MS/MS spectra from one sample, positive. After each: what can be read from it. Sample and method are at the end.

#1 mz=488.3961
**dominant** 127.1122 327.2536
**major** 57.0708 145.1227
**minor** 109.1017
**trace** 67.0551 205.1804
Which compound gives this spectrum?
Ion formula C27H54NO6+; adduct and structure open. Estimated probability 1.00. Observed at 418 s. Collision energy 27.5.
Assigned peaks: m/z 57.0708 C4H9+; m/z 109.1017 C8H13+; m/z 127.1122 C8H15O+; m/z 145.1227 C8H17O2+; m/z 327.2536 C19H35O4+ loss of C8H19NO2

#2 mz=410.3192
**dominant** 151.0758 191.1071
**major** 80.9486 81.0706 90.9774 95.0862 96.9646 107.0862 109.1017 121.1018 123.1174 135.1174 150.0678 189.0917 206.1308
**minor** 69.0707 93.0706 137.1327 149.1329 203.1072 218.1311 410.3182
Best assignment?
The ion is best explained as C28H42O2+. Observed at 385 s. Collision energy 27.5.
Assigned peaks: m/z 69.0707 C5H9+; m/z 81.0706 C6H9+; m/z 93.0706 C7H9+; m/z 95.0862 C7H11+; m/z 107.0862 C8H11+; m/z 109.1017 C8H13+; m/z 137.1327 C10H17+; m/z 150.0678 C9H10O2+•; m/z 151.0758 C9H11O2+; m/z 189.0917 C12H13O2+; m/z 191.1071 C12H15O2+; m/z 203.1072 C13H15O2+; m/z 206.1308 C13H18O2+•; m/z 218.1311 C14H18O2+•; m/z 410.3182 precursor

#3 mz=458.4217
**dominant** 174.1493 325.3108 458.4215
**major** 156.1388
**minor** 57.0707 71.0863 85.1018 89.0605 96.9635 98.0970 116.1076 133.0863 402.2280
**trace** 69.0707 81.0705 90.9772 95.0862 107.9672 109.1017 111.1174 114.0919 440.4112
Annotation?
Ion formula C27H56NO4+; adduct and structure open. Estimated probability 0.99. Observed at 302 s. Collision energy 27.5.
Assigned peaks: m/z 57.0707 C4H9+; m/z 71.0863 C5H11+; m/z 85.1018 C6H13+; m/z 98.0970 C6H12N+; m/z 116.1076 C6H14NO+; m/z 156.1388 C9H18NO+; m/z 174.1493 C9H20NO2+; m/z 325.3108 C21H41O2+ loss of C6H15NO2; m/z 458.4215 precursor

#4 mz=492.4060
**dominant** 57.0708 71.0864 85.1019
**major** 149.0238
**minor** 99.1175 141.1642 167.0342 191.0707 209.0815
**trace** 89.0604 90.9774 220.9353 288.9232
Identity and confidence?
C30H54NO4+; most likely C30H50O4 as [M+NH4]+. No structure assigned. Estimated probability 0.72. Observed at 434 s. Collision energy 27.5.
Assigned peaks: m/z 57.0708 C4H9+; m/z 71.0864 C5H11+; m/z 85.1019 C6H13+; m/z 99.1175 C7H15+; m/z 141.1642 C10H21+; m/z 149.0238 C8H5O3+; m/z 167.0342 C8H7O4+; m/z 191.0707 C11H11O3+; m/z 209.0815 C11H13O4+

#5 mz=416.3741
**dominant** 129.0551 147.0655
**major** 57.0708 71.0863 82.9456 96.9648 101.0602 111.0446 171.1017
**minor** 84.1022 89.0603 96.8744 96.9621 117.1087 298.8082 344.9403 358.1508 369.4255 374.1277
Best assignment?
C24H50NO4+; most likely C24H46O4 as [M+NH4]+. No structure assigned. Likely class: Fatty Acyls. Estimated probability 0.92. Observed at 342 s. Collision energy 27.5.
Chance of each structure for C24H46O4 [M+NH4]+: 1-O-pentadecyl 6-O-propan-2-yl hexanedioate, CCCCCCCCCCCCCCCOC(=O)CCCCC(=O)OC(C)C, p=16%; bis(2-ethylheptyl) hexanedioate, CCCCCC(CC)COC(=O)CCCCC(=O)OCC(CC)CCCCC (in silico), p=3%; something else, p=81%
Assigned peaks: m/z 57.0708 C4H9+; m/z 71.0863 C5H11+; m/z 101.0602 C5H9O2+; m/z 111.0446 C6H7O2+; m/z 129.0551 C6H9O3+; m/z 147.0655 C6H11O4+; m/z 171.1017 C9H15O3+

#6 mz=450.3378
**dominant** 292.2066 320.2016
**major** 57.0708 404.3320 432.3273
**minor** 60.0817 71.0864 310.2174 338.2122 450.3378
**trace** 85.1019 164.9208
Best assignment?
C30H44NO2+ fits the precursor and fragments; [M+H]+ of C30H43NO2. Structure not assigned. Observed at 390 s. Collision energy 27.5.
Assigned peaks: m/z 57.0708 C4H9+; m/z 60.0817 C3H10N+; m/z 71.0864 C5H11+; m/z 292.2066 C21H26N+ loss of C9H18O2; m/z 310.2174 C21H28NO+ loss of C9H16O; m/z 320.2016 C22H26NO+ loss of C8H18O; m/z 338.2122 C22H28NO2+ loss of C8H16; m/z 404.3320 C29H42N+ loss of CH2O2; m/z 432.3273 C30H42NO+ loss of H2O; m/z 450.3378 precursor

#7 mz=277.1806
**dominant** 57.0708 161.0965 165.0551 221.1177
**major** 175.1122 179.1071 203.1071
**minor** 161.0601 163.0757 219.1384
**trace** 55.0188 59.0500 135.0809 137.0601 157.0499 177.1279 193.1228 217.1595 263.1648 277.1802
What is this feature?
Ion formula C17H25O3+; adduct and structure open. Estimated probability 1.00. Observed at 87 s. Collision energy 27.5.
Assigned peaks: m/z 57.0708 C4H9+; m/z 161.0601 C10H9O2+ loss of C7H16O; m/z 161.0965 C11H13O+ loss of C6H12O2; m/z 163.0757 C10H11O2+ loss of C7H14O; m/z 165.0551 C9H9O3+ loss of C8H16; m/z 175.1122 C12H15O+ loss of C5H10O2; m/z 179.1071 C11H15O2+ loss of C6H10O; m/z 203.1071 C13H15O2+ loss of C4H10O; m/z 219.1384 C14H19O2+ loss of C3H6O; m/z 221.1177 C13H17O3+ loss of C4H8; m/z 277.1802 precursor

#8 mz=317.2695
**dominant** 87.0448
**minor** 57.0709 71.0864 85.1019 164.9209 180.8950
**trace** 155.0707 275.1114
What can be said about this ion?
C18H37O4+; most likely C18H36O4 as [M+H]+. No structure assigned. Estimated probability 0.98. Observed at 246 s. Collision energy 27.5.
Assigned peaks: m/z 57.0709 C4H9+; m/z 71.0864 C5H11+; m/z 85.1019 C6H13+; m/z 87.0448 C4H7O2+

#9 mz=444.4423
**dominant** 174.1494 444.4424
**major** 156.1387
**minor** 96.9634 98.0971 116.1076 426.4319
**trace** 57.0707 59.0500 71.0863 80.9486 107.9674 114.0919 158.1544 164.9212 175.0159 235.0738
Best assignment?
C27H58NO3+; most likely C27H57NO3 as [M+H]+. No structure assigned. Estimated probability 0.98. Observed at 315 s. Collision energy 27.5.
Chance of each structure for C27H57NO3 [M+H]+: CCCCCCCCCCCCCCCCCCOC(C)CN(CC(C)O)CC(C)O (in silico), p=10%; something else, p=90%
Assigned peaks: m/z 98.0971 C6H12N+; m/z 116.1076 C6H14NO+; m/z 156.1387 C9H18NO+; m/z 174.1494 C9H20NO2+; m/z 426.4319 C27H56NO2+ loss of H2O; m/z 444.4424 precursor

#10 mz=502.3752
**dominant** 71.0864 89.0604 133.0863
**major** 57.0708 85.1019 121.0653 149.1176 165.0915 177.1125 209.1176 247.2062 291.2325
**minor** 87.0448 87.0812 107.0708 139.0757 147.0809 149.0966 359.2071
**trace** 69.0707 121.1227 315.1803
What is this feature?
Ion formula C27H52NO7+; adduct and structure open. Estimated probability 1.00. Observed at 137 s. Collision energy 27.5.
Assigned peaks: m/z 57.0708 C4H9+; m/z 71.0864 C5H11+; m/z 85.1019 C6H13+; m/z 87.0448 C4H7O2+; m/z 87.0812 C5H11O+; m/z 107.0708 C4H11O3+; m/z 121.0653 C8H9O+; m/z 139.0757 C8H11O2+; m/z 147.0809 C10H11O+; m/z 149.0966 C10H13O+; m/z 165.0915 C10H13O2+; m/z 209.1176 C12H17O3+; m/z 247.2062 C17H27O+; m/z 359.2071 C18H31O7+ loss of C9H21N

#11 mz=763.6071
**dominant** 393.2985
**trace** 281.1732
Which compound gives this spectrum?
Ion formula C44H84NaO8+; adduct and structure open. Estimated probability 0.98. Observed at 343 s. Collision energy 27.5.
Assigned peaks: m/z 393.2985 C22H42NaO4+

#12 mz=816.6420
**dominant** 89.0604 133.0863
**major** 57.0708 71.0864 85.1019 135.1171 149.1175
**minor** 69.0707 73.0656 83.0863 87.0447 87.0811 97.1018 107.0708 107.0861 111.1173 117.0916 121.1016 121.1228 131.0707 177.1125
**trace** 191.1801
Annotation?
C42H90NO13+; most likely C42H86O13 as [M+NH4]+. No structure assigned. Likely class: Organooxygen compounds. Estimated probability 0.94. Observed at 344 s. Collision energy 27.5.
Chance of each structure for C42H86O13 [M+NH4]+: CCCCCCCCCCCCCCCCCCOCCOCCOCCOCCOCCOCCOCCOCCOCCOCCOCCOCCO, p=49%; something else, p=51%
Assigned peaks: m/z 57.0708 C4H9+; m/z 69.0707 C5H9+; m/z 71.0864 C5H11+; m/z 73.0656 C4H9O+; m/z 83.0863 C6H11+; m/z 85.1019 C6H13+; m/z 87.0447 C4H7O2+; m/z 87.0811 C5H11O+; m/z 89.0604 C4H9O2+; m/z 97.1018 C7H13+; m/z 107.0708 C4H11O3+; m/z 107.0861 C8H11+; m/z 111.1173 C8H15+; m/z 117.0916 C6H13O2+; m/z 131.0707 C6H11O3+; m/z 133.0863 C6H13O3+; m/z 177.1125 C8H17O4+

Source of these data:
Species: Homo sapiens
Instrument: Thermo Q Exactive Orbitrap
Preparation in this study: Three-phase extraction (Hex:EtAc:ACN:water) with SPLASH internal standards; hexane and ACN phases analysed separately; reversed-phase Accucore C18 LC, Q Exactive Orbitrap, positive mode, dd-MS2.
Material: adipose tissue
Clinical group: healthy
Extract: hexane phase (neutral lipids)
Run details: extraction phase: HEX; sample source: Gluteal WAT
Project: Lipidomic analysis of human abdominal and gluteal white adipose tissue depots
